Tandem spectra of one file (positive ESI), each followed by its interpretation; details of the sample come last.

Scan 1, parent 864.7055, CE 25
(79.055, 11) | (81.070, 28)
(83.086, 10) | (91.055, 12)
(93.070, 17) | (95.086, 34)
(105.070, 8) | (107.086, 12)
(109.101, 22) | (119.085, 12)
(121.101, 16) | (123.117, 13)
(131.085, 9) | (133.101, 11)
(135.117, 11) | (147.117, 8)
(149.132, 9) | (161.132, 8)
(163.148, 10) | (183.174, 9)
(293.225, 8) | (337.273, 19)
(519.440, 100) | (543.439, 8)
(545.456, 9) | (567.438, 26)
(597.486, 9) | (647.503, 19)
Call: Lipid: TG 52:8 (C55H90O6, [M+NH4]+). Only the total of carbons and double bonds is known. Observed at 14.8 min.
Assigned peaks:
79.055: C6H7+
81.070: C6H9+
83.086: C6H11+
91.055: C7H7+
93.070: C7H9+
95.086: C7H11+
105.070: C8H9+
107.086: C8H11+
109.101: C8H13+
119.085: C9H11+
121.101: C9H13+
123.117: C9H15+
131.085: C10H11+
133.101: C10H13+
135.117: C10H15+
147.117: C11H15+
149.132: C11H17+
161.132: C12H17+
163.148: C12H19+
183.174: C12H23O+
337.273: C21H37O3+
519.440: C33H59O4+
543.439: C35H59O4+
545.456: C35H61O4+
647.503: C43H67O4+

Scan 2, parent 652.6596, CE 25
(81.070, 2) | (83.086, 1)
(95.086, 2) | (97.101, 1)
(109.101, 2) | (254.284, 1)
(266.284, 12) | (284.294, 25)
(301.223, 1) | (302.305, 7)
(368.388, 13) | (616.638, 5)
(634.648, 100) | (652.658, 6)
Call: Lipid Cer 42:0;O2 (C42H85NO3, [M+H]+), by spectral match. Belongs to ceramide. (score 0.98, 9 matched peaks). Observed at 14.7 min.
Assigned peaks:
95.086: C7H11+
97.101: C7H13+
109.101: C8H13+
254.284: C17H36N+
266.284: C18H36N+
284.294: C18H38NO+
302.305: C18H40NO2+
368.388: C24H50NO+
616.638: C42H82NO+ loss of 2 H2O
634.648: C42H84NO2+ loss of H2O
652.658: precursor

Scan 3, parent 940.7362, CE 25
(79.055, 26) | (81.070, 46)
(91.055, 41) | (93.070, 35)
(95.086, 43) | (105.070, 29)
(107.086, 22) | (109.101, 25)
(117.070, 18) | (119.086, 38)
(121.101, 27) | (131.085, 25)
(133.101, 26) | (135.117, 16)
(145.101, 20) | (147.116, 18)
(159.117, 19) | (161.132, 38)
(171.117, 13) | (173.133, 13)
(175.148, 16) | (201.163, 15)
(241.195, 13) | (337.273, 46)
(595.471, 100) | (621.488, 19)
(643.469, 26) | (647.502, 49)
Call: triacylglycerol; TG 58:12; C61H94O6; [M+NH4]+. Observed at 14.7 min.
Assigned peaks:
79.055: C6H7+
81.070: C6H9+
91.055: C7H7+
93.070: C7H9+
95.086: C7H11+
105.070: C8H9+
107.086: C8H11+
109.101: C8H13+
117.070: C9H9+
119.086: C9H11+
121.101: C9H13+
131.085: C10H11+
133.101: C10H13+
135.117: C10H15+
145.101: C11H13+
147.116: C11H15+
159.117: C12H15+
161.132: C12H17+
171.117: C13H15+
173.133: C13H17+
175.148: C13H19+
201.163: C15H21+
241.195: C18H25+
595.471: C39H63O4+
621.488: C41H65O4+
647.502: C43H67O4+

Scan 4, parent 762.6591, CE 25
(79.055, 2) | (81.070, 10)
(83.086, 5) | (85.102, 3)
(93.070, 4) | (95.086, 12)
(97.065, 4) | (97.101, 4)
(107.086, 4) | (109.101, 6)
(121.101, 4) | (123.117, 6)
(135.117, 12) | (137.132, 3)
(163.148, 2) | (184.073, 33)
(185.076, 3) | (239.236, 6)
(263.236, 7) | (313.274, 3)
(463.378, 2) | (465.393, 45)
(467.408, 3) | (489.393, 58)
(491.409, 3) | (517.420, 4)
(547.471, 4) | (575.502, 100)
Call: Lipid: TG 44:3 (C47H84O6, [M+NH4]+). Observed at 14.7 min.
Assigned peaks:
81.070: C6H9+
83.086: C6H11+
95.086: C7H11+
97.101: C7H13+
107.086: C8H11+
109.101: C8H13+
123.117: C9H15+
135.117: C10H15+
239.236: C16H31O+
263.236: C18H31O+
465.393: C29H53O4+
489.393: C31H53O4+
547.471: C35H63O4+
575.502: C37H67O4+ loss of C10H21NO2

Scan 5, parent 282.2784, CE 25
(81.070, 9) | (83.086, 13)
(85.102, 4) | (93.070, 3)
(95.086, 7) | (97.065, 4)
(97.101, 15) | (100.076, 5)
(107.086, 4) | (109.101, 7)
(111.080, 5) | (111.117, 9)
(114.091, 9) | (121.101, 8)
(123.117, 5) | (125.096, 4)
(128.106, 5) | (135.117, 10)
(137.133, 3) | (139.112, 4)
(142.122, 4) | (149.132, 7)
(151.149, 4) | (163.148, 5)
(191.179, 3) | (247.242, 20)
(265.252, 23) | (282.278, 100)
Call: Composition C18H36NO+; not identified further. Class: Fatty Acyls. Observed at 14.7 min.
Assigned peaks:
81.070: C6H9+
83.086: C6H11+ loss of C12H25NO
85.102: C6H13+ loss of C12H23NO
93.070: C7H9+ loss of C11H27NO
95.086: C7H11+ loss of C11H25NO
97.065: C6H9O+ loss of C12H27N
97.101: C7H13+ loss of C11H23NO
100.076: C5H10NO+ loss of C13H26
107.086: C8H11+ loss of C10H25NO
109.101: C8H13+ loss of C10H23NO
111.080: C7H11O+ loss of C11H25N
111.117: C8H15+ loss of C10H21NO
114.091: C6H12NO+ loss of C12H24
121.101: C9H13+ loss of C9H23NO
123.117: C9H15+ loss of C9H21NO
125.096: C8H13O+ loss of C10H23N
128.106: C7H14NO+ loss of C11H22
135.117: C10H15+ loss of C8H21NO
137.133: C10H17+ loss of C8H19NO
139.112: C9H15O+ loss of C9H21N
142.122: C8H16NO+ loss of C10H20
149.132: C11H17+ loss of C7H19NO
151.149: C11H19+ loss of C7H17NO
247.242: C18H31+ loss of H2O + NH3
265.252: C18H33O+ loss of NH3
282.278: precursor

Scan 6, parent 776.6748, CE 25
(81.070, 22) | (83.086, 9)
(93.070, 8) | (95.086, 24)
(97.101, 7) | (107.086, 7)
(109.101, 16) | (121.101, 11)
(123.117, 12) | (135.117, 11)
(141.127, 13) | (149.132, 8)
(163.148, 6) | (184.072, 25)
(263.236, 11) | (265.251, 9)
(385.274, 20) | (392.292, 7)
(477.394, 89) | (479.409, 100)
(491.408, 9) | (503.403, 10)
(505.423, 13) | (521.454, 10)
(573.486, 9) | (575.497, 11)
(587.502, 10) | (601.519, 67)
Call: [M+NH4]+ of TG 45:3, C48H86O6 (rule-based lipid annotation). Sum composition; the individual chains are not resolved. Observed at 14.8 min.
Assigned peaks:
81.070: C6H9+
83.086: C6H11+
93.070: C7H9+
95.086: C7H11+
97.101: C7H13+
107.086: C8H11+
109.101: C8H13+
121.101: C9H13+
123.117: C9H15+
135.117: C10H15+
141.127: C9H17O+
149.132: C11H17+
163.148: C12H19+
263.236: C18H31O+
385.274: C25H37O3+
477.394: C30H53O4+
479.409: C30H55O4+
587.502: C38H67O4+ loss of C10H23NO2
601.519: C39H69O4+ loss of C9H21NO2

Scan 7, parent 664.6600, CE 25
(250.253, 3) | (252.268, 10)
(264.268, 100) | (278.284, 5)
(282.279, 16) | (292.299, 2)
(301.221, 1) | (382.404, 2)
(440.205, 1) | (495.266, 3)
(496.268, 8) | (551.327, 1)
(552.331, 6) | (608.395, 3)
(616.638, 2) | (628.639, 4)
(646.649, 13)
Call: Cer 18:1;O2/25:0, C43H85NO3, [M+H]+; ceramide by its class-specific fragments. Observed at 14.8 min.
Assigned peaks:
252.268: C17H34N+
264.268: C18H34N+
278.284: C19H36N+
282.279: C18H36NO+
628.639: C43H82NO+ loss of 2 H2O
646.649: C43H84NO2+ loss of H2O

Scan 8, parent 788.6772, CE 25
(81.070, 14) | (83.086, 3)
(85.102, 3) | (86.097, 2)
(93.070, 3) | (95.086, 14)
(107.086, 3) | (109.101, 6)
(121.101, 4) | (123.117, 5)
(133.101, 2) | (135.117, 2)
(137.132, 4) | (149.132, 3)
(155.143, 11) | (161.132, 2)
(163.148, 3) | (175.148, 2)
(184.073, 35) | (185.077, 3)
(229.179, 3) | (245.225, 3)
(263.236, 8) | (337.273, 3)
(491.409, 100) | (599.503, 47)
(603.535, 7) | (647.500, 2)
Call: triacylglycerol; TG 46:4; C49H86O6; [M+NH4]+. Observed at 14.5 min.
Assigned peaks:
81.070: C6H9+
95.086: C7H11+
109.101: C8H13+
123.117: C9H15+
155.143: C10H19O+
263.236: C18H31O+
491.409: C31H55O4+
599.503: C39H67O4+ loss of C10H23NO2
603.535: C39H71O4+ loss of C10H19NO2

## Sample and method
Sample origin: Mus musculus
Instrument: Thermo Q Exactive Plus Orbitrap
Study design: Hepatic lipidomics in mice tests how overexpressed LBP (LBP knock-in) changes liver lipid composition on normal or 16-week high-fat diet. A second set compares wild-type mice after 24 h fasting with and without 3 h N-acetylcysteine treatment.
Sample metadata: genotype: wild type; treatment: 24 h fasting then N-acetylcysteine; material: liver; time: 3 h NAC; method: positive mode, reversed phase C18
Project: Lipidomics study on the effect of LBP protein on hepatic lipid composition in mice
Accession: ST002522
